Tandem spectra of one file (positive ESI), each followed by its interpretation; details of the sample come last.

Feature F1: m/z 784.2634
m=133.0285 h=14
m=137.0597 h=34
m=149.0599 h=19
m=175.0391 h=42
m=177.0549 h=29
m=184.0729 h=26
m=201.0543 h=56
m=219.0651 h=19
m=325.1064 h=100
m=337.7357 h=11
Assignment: Unassigned. Retention time: 6.1 min.

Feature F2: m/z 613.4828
m=81.0705 h=20 = C6H9+
m=95.0859 h=15 = C7H11+
m=109.1015 h=16 = C8H13+
m=121.1012 h=12 = C9H13+
m=123.1170 h=14 = C9H15+
m=259.2056 h=12 = C18H27O+
m=261.2213 h=13 = C18H29O+
m=335.2599 h=22 = C21H35O3+
m=595.4701 h=14 = C39H63O4+ (loss of H2O)
m=613.4826 h=100 = C39H65O5+ precursor
Assignment: The ion is C39H65O5+. Estimated probability 1.00. Retention time: 6.1 min.

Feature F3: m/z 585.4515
m=81.0705 h=16 = C6H9+
m=95.0859 h=19 = C7H11+
m=109.1016 h=13 = C8H13+
m=121.1013 h=13 = C9H13+
m=135.1169 h=19 = C10H15+
m=147.1165 h=11 = C11H15+
m=307.2264 h=13 = C19H31O3+
m=335.2578 h=14 = C21H35O3+
m=567.4429 h=15 = C37H59O4+ (loss of H2O)
m=585.4509 h=100 = C37H61O5+ precursor
Assignment: The ion is C37H61O5+. Estimated probability 0.96. Retention time: 6.1 min.

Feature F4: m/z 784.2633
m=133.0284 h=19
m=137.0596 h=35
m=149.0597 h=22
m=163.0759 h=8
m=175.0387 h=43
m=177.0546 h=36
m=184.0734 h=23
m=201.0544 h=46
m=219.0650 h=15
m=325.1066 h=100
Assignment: No confident match or formula. Retention time: 6.1 min.

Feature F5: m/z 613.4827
m=81.0705 h=14 = C6H9+
m=95.0860 h=15 = C7H11+
m=121.1013 h=11 = C9H13+
m=135.1169 h=13 = C10H15+
m=159.1169 h=11 = C12H15+
m=261.2215 h=13 = C18H29O+
m=335.2570 h=27 = C21H35O3+
m=337.2736 h=19 = C21H37O3+
m=521.4352 h=11 = C36H57O2+ (loss of C3H8O3)
m=613.4822 h=100 = C39H65O5+ precursor
Assignment: The ion is C39H65O5+. Likely class: Glycerolipids. Estimated probability 1.00. Retention time: 6.1 min.

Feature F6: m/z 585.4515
m=81.0704 h=15 = C6H9+
m=95.0861 h=19 = C7H11+
m=109.1015 h=11 = C8H13+
m=121.1013 h=13 = C9H13+
m=133.1011 h=11 = C10H13+
m=135.1169 h=13 = C10H15+
m=147.1166 h=11 = C11H15+
m=307.2273 h=12 = C19H31O3+
m=567.4413 h=13 = C37H59O4+ (loss of H2O)
m=585.4509 h=100 = C37H61O5+ precursor
Assignment: The ion is C37H61O5+. Estimated probability 0.96. Retention time: 6.1 min.

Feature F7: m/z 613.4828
m=81.0704 h=15 = C6H9+
m=95.0860 h=17 = C7H11+
m=109.1015 h=15 = C8H13+
m=135.1165 h=12 = C10H15+
m=259.2056 h=13 = C18H27O+
m=261.2217 h=20 = C18H29O+
m=335.2575 h=22 = C21H35O3+
m=337.2733 h=11 = C21H37O3+
m=595.4728 h=13 = C39H63O4+ (loss of H2O)
m=613.4825 h=100 = C39H65O5+ precursor
Assignment: The ion is C39H65O5+. Estimated probability 1.00. Retention time: 6.1 min.

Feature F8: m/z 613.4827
m=81.0703 h=16 = C6H9+
m=95.0859 h=14 = C7H11+
m=109.1015 h=15 = C8H13+
m=121.1016 h=10 = C9H13+
m=123.1170 h=10 = C9H15+
m=261.2218 h=17 = C18H29O+
m=335.2584 h=24 = C21H35O3+
m=337.2729 h=12 = C21H37O3+
m=595.4705 h=13 = C39H63O4+ (loss of H2O)
m=613.4826 h=100 = C39H65O5+ precursor
Assignment: The ion is C39H65O5+. Estimated probability 1.00. Retention time: 6.1 min.

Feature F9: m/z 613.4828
m=67.0549 h=11 = C5H7+
m=81.0703 h=21 = C6H9+
m=95.0863 h=20 = C7H11+
m=109.1016 h=16 = C8H13+
m=135.1165 h=10 = C10H15+
m=261.2210 h=13 = C18H29O+
m=335.2570 h=24 = C21H35O3+
m=337.2717 h=15
m=595.4667 h=19
m=613.4817 h=100 = C39H65O5+ precursor
Assignment: The ion is C39H65O5+. Estimated probability 1.00. Retention time: 6.1 min.

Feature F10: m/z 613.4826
m=81.0704 h=20 = C6H9+
m=95.0857 h=15 = C7H11+
m=109.1014 h=12 = C8H13+
m=135.1166 h=13 = C10H15+
m=259.2054 h=12 = C18H27O+
m=261.2214 h=15 = C18H29O+
m=335.2581 h=27 = C21H35O3+
m=337.2739 h=13 = C21H37O3+
m=595.4741 h=12 = C39H63O4+ (loss of H2O)
m=613.4821 h=100 = C39H65O5+ precursor
Assignment: The ion is C39H65O5+. Estimated probability 1.00. Retention time: 6.2 min.

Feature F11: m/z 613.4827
m=81.0703 h=19 = C6H9+
m=95.0859 h=18 = C7H11+
m=109.1012 h=18 = C8H13+
m=121.1010 h=13 = C9H13+
m=259.2052 h=15 = C18H27O+
m=261.2210 h=18 = C18H29O+
m=335.2576 h=25 = C21H35O3+
m=337.2744 h=16 = C21H37O3+
m=595.4720 h=14 = C39H63O4+ (loss of H2O)
m=613.4822 h=100 = C39H65O5+ precursor
Assignment: The ion is C39H65O5+. Estimated probability 1.00. Retention time: 6.2 min.

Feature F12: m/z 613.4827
m=81.0705 h=16 = C6H9+
m=95.0858 h=15 = C7H11+
m=109.1014 h=14 = C8H13+
m=123.1172 h=12 = C9H15+
m=259.2061 h=13 = C18H27O+
m=261.2206 h=17 = C18H29O+
m=335.2584 h=28 = C21H35O3+
m=337.2723 h=15 = C21H37O3+
m=595.4741 h=14 = C39H63O4+ (loss of H2O)
m=613.4821 h=100 = C39H65O5+ precursor
Assignment: The ion is C39H65O5+. Estimated probability 1.00. Retention time: 6.2 min.

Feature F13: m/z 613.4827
m=81.0704 h=15 = C6H9+
m=95.0859 h=20 = C7H11+
m=121.1014 h=11 = C9H13+
m=135.1169 h=11 = C10H15+
m=259.2054 h=12 = C18H27O+
m=261.2213 h=16 = C18H29O+
m=335.2583 h=23 = C21H35O3+
m=337.2737 h=12 = C21H37O3+
m=595.4717 h=12 = C39H63O4+ (loss of H2O)
m=613.4822 h=100 = C39H65O5+ precursor
Assignment: The ion is C39H65O5+. Estimated probability 1.00. Retention time: 6.2 min.

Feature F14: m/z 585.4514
m=81.0704 h=15 = C6H9+
m=95.0859 h=17 = C7H11+
m=109.1014 h=15 = C8H13+
m=121.1013 h=14 = C9H13+
m=133.1012 h=13 = C10H13+
m=135.1168 h=13 = C10H15+
m=307.2265 h=12 = C19H31O3+
m=335.2575 h=12 = C21H35O3+
m=567.4403 h=13 = C37H59O4+ (loss of H2O)
m=585.4510 h=100 = C37H61O5+ precursor
Assignment: The ion is C37H61O5+. Estimated probability 0.96. Retention time: 6.2 min.

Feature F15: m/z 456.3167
m=59.0499 h=38 = C3H7O+
m=103.0758 h=12 = C5H11O2+
m=115.0760 h=2
m=117.0912 h=8 = C6H13O2+
m=131.0703 h=100 = C6H11O3+
m=175.1326 h=4 = C9H19O3+
m=189.1123 h=5 = C9H17O4+
m=337.7599 h=2
Assignment: Ion C21H46NO9+, likely [M+NH4]+ of C21H42O9; structure open. Likely class: Organooxygen compounds. Estimated probability 0.99. Retention time: 6.2 min.
Ranked candidates for C21H42O9 [M+NH4]+: CC(O)COC(C)COC(C)COC(C)COC(C)COC(C)COC(C)C(=O)O (in silico), p=0.15; CC(O)COC(C)COC(C)COC(C)COC(C)COC(C)COCCC(=O)O, p=0.05; not listed, p=0.80

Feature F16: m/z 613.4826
m=81.0704 h=14 = C6H9+
m=95.0861 h=13 = C7H11+
m=109.1014 h=16 = C8H13+
m=121.1012 h=13 = C9H13+
m=259.2060 h=12 = C18H27O+
m=261.2216 h=19 = C18H29O+
m=335.2577 h=26 = C21H35O3+
m=337.2737 h=16 = C21H37O3+
m=595.4727 h=15 = C39H63O4+ (loss of H2O)
m=613.4818 h=100 = C39H65O5+ precursor
Assignment: The ion is C39H65O5+. Estimated probability 1.00. Retention time: 6.2 min.

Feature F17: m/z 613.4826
m=67.0549 h=11 = C5H7+
m=81.0705 h=15 = C6H9+
m=95.0859 h=16 = C7H11+
m=109.1014 h=16 = C8H13+
m=121.1013 h=14 = C9H13+
m=259.2053 h=13 = C18H27O+
m=261.2212 h=17 = C18H29O+
m=335.2581 h=24 = C21H35O3+
m=337.2733 h=13 = C21H37O3+
m=613.4828 h=100 = C39H65O5+ precursor
Assignment: The ion is C39H65O5+. Estimated probability 1.00. Retention time: 6.3 min.

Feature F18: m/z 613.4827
m=81.0704 h=18 = C6H9+
m=95.0858 h=16 = C7H11+
m=109.1015 h=15 = C8H13+
m=121.1012 h=12 = C9H13+
m=123.1168 h=12 = C9H15+
m=259.2052 h=13 = C18H27O+
m=261.2211 h=19 = C18H29O+
m=335.2573 h=23 = C21H35O3+
m=337.2733 h=14 = C21H37O3+
m=613.4824 h=100 = C39H65O5+ precursor
Assignment: The ion is C39H65O5+. Likely class: Glycerolipids. Estimated probability 1.00. Retention time: 6.3 min.

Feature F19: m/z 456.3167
m=59.0499 h=43 = C3H7O+
m=103.0757 h=14 = C5H11O2+
m=115.0754 h=3
m=117.0912 h=9 = C6H13O2+
m=131.0703 h=100 = C6H11O3+
m=175.1330 h=3
m=189.1127 h=5 = C9H17O4+
m=439.2937 h=2
Assignment: Ion C21H46NO9+, likely [M+NH4]+ of C21H42O9; structure open. Likely class: Organooxygen compounds. Estimated probability 0.99. Retention time: 6.3 min.
Ranked candidates for C21H42O9 [M+NH4]+: CC(O)COC(C)COC(C)COC(C)COC(C)COC(C)COC(C)C(=O)O (in silico), p=0.15; CC(O)COC(C)COC(C)COC(C)COC(C)COC(C)COCCC(=O)O, p=0.05; not listed, p=0.80

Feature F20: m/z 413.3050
m=109.1012 h=8 = C8H13+
m=113.0599 h=14 = C6H9O2+
m=121.1014 h=10 = C9H13+
m=147.1167 h=9 = C11H15+
m=157.1011 h=12 = C12H13+
m=159.1168 h=9 = C12H15+
m=253.1948 h=50 = C19H25+
m=271.2055 h=100 = C19H27O+
m=395.2930 h=8 = C27H39O2+ (loss of H2O)
m=413.3046 h=92 = C27H41O3+ precursor
Assignment: The ion is C27H41O3+. Likely class: Steroids and steroid derivatives. Estimated probability 0.99. Retention time: 6.3 min.

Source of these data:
Species: Clivia miniata
Mass spectrometer: Orbitrap Fusion
Setting: botanical garden, adult live plants
Material: leaf
Data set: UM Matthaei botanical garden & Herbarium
Tags: Plant peptides
